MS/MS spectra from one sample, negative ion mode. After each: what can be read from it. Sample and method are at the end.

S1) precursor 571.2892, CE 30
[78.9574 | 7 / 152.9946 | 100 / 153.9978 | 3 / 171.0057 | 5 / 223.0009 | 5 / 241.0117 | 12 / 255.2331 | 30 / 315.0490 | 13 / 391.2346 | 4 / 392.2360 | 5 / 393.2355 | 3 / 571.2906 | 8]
[M-H]- of LPI 16:0, C25H49O12P (rule-based lipid annotation). The spectrum gives chain length, not branching or attachment site. RT = 779 s.
Peaks: m/z 78.9574 O3P-; m/z 152.9946 C3H6O5P-; m/z 255.2331 C16H31O2-

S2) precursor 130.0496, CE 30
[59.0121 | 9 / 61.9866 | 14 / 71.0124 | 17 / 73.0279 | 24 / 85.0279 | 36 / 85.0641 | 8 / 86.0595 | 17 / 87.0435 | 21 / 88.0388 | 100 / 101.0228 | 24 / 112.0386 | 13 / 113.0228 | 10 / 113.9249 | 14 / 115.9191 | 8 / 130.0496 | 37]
The ion is C5H8NO3-. Confidence 0.91. RT = 769 s.
Peaks: m/z 59.0121 C2H3O2- (C3H5NO lost); m/z 71.0124 C3H3O2- (C2H5NO lost); m/z 73.0279 C3H5O2- (C2H3NO lost); m/z 85.0279 C4H5O2- (CH3NO lost); m/z 86.0595 C4H8NO- (CO2 lost); m/z 87.0435 C4H7O2- (HNCO lost); m/z 88.0388 C3H6NO2- (C2H2O lost); m/z 101.0228 C4H5O3- (CH3N lost); m/z 112.0386 C5H6NO2- (H2O lost); m/z 113.0228 C5H5O3- (NH3 lost); m/z 130.0496 C5H8NO3- precursor

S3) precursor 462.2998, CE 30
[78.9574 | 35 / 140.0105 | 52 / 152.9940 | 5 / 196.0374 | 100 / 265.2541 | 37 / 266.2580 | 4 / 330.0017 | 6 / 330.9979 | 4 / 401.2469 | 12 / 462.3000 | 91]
Unassigned. RT = 791 s

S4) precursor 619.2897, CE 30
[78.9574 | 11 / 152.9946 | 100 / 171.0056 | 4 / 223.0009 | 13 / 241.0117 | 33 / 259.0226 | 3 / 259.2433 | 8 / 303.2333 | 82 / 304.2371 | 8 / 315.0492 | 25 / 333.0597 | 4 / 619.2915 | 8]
Level 3: LPI 20:4 | C29H49O12P | [M-H]-. RT = 768 s.
Peaks: m/z 78.9574 O3P-; m/z 152.9946 C3H6O5P-; m/z 259.2433 C19H31-; m/z 315.0492 C16H11O7-

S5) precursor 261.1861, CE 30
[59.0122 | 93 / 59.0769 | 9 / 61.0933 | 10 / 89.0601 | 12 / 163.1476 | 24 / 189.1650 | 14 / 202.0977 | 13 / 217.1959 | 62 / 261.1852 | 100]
Lipid FA 17:4 (C17H26O2, [M-H]-); chains and positions are not fixed. Confidence 0.97. RT = 784 s.
Peaks: m/z 59.0122 C2H3O2-; m/z 163.1476 C12H19- (C5H6O2 lost); m/z 217.1959 C16H25- (CO2 lost); m/z 261.1852 C17H25O2- precursor

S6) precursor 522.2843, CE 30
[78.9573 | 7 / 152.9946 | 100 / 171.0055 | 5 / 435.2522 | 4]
Lipid LPS 18:1 (C24H46NO9P, [M-H]-); chains and positions are not fixed. Confidence 0.93. RT = 790 s.
Peaks: m/z 78.9573 O3P-; m/z 152.9946 C3H6O5P-

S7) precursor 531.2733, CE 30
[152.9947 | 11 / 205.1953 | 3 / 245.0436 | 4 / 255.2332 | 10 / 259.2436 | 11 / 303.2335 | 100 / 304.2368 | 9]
lysophosphatidylglycerol; LPG 20:4; C26H45O9P; [M-H]-. RT = 786 s.
Peaks: m/z 152.9947 C3H6O5P-; m/z 245.0436 C13H9O5-

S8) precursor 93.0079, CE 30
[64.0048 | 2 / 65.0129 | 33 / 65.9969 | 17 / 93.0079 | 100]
Ion C4HN2O-, likely [M-H]- of C4H2N2O; structure open. Confidence 0.98. RT = 787 s.
Peaks: m/z 65.0129 C3HN2- (CO lost); m/z 65.9969 C3NO- (HCN lost); m/z 93.0079 C4HN2O- precursor
Chance of each structure for C4H2N2O [M-H]-: 2-(hydroxymethylidene)propanedinitrile, N#CC(C#N)=CO: 32%; none of these: 68%

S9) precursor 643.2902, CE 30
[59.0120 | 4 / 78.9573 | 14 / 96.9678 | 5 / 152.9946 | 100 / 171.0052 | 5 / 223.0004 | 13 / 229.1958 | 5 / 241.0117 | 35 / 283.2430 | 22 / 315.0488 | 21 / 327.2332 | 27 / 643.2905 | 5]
[M-H]- of LPI 22:6, C31H49O12P; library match, given at the level the spectrum supports. RT = 770 s.
Peaks: m/z 78.9573 O3P-; m/z 96.9678 H2O4P-; m/z 152.9946 C3H6O5P-; m/z 171.0052 C3H8O6P-; m/z 229.1958 C17H25-; m/z 283.2430 C21H31-

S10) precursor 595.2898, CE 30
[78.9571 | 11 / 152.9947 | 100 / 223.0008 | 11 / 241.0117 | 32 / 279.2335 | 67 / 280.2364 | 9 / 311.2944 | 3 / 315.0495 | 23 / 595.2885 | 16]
LPI 18:2, C27H49O12P, [M-H]- (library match). RT = 768 s.
Peaks: m/z 78.9571 O3P-; m/z 152.9947 C3H6O5P-; m/z 315.0495 C16H11O7-; m/z 595.2885 C27H48O12P- precursor

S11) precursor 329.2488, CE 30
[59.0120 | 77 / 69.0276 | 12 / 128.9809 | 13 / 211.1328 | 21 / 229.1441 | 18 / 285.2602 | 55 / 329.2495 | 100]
No confident match or formula. RT = 789 s

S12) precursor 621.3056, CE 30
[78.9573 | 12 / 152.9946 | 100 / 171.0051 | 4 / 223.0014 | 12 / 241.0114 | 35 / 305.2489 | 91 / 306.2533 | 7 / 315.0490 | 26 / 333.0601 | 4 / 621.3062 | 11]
The ion is C29H50O12P-. Class: Glycerophospholipids. Confidence 1.00. RT = 781 s.
Peaks: m/z 78.9573 O3P-; m/z 152.9946 C3H6O5P-; m/z 171.0051 C3H8O6P-; m/z 315.0490 C16H11O7-

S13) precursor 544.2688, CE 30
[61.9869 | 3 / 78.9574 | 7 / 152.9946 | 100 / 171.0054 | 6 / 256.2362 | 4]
Lipid LPS 20:4 (C26H44NO9P, [M-H]-); chains and positions are not fixed. Confidence 0.94. RT = 768 s.
Peaks: m/z 78.9574 O3P-; m/z 152.9946 C3H6O5P-

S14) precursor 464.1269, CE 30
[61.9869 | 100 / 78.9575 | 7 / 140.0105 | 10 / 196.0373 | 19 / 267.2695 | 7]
Unassigned. RT = 793 s

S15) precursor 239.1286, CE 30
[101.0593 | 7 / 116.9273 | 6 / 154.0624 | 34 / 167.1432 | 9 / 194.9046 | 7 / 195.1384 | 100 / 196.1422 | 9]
Ion C13H19O4-, likely [M-H]- of C13H20O4; structure open. Confidence 0.98. RT = 747 s.
Peaks: m/z 101.0593 C5H9O2- (C8H10O2 lost); m/z 167.1432 C11H19O- (C2O3 lost); m/z 195.1384 C12H19O2- (CO2 lost)
Chance of each structure for C13H20O4 [M-H]-: CC(C)CC(=O)C1=C(O)C(CC(C)C)OC1=O: 7%; CC(C)(C)C(=O)C1(O)OC(=O)C=C1C(C)(C)C (in silico): 7%; none of these: 86%

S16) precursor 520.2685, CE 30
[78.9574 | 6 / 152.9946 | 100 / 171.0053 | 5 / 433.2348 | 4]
Lipid LPS 18:2 (C24H44NO9P, [M-H]-), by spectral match. (lysophosphatidylserine). RT = 767 s.
Peaks: m/z 78.9574 O3P-; m/z 152.9946 C3H6O5P-

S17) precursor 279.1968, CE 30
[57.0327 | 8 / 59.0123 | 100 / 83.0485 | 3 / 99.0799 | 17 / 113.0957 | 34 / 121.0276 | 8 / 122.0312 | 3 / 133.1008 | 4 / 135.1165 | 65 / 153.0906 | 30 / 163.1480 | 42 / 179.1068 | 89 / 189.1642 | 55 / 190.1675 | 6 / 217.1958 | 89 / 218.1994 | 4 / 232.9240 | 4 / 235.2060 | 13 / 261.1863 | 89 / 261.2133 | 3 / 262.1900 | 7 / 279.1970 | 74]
[M-H]- of FA 17:3;O, C17H28O3; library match, given at the level the spectrum supports. The places of the oxygens and of any double bond are not determined. Belongs to fatty acid. RT = 780 s.
Peaks: m/z 59.0123 C2H3O2-; m/z 113.0957 C7H13O- (C10H14O2 lost); m/z 135.1165 C10H15- (C7H12O3 lost); m/z 163.1480 C12H19- (C5H8O3 lost); m/z 179.1068 C11H15O2- (C6H12O lost); m/z 189.1642 C14H21- (C3H6O3 lost); m/z 217.1958 C16H25- (CH2O3 lost); m/z 235.2060 C16H27O- (CO2 lost); m/z 279.1970 C17H27O3- precursor

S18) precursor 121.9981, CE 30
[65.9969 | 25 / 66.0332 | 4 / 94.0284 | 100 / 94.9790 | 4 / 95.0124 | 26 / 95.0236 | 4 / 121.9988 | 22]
Unknown. RT = 787 s

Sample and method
Organism or sample type: Mus musculus
MS platform: Thermo Q Exactive Orbitrap
Sample: strain: C57BL/6; material: kidney; method: negative mode; treatment: unilateral ischemia-reperfusion (UIR); time: day 21 after surgery; chromatography: Reversed phase; ACQUITY UPLC® HSS T3 column
Dataset: The metabolomic resetting effect of FG4592 in AKI to CKD transition-day 21
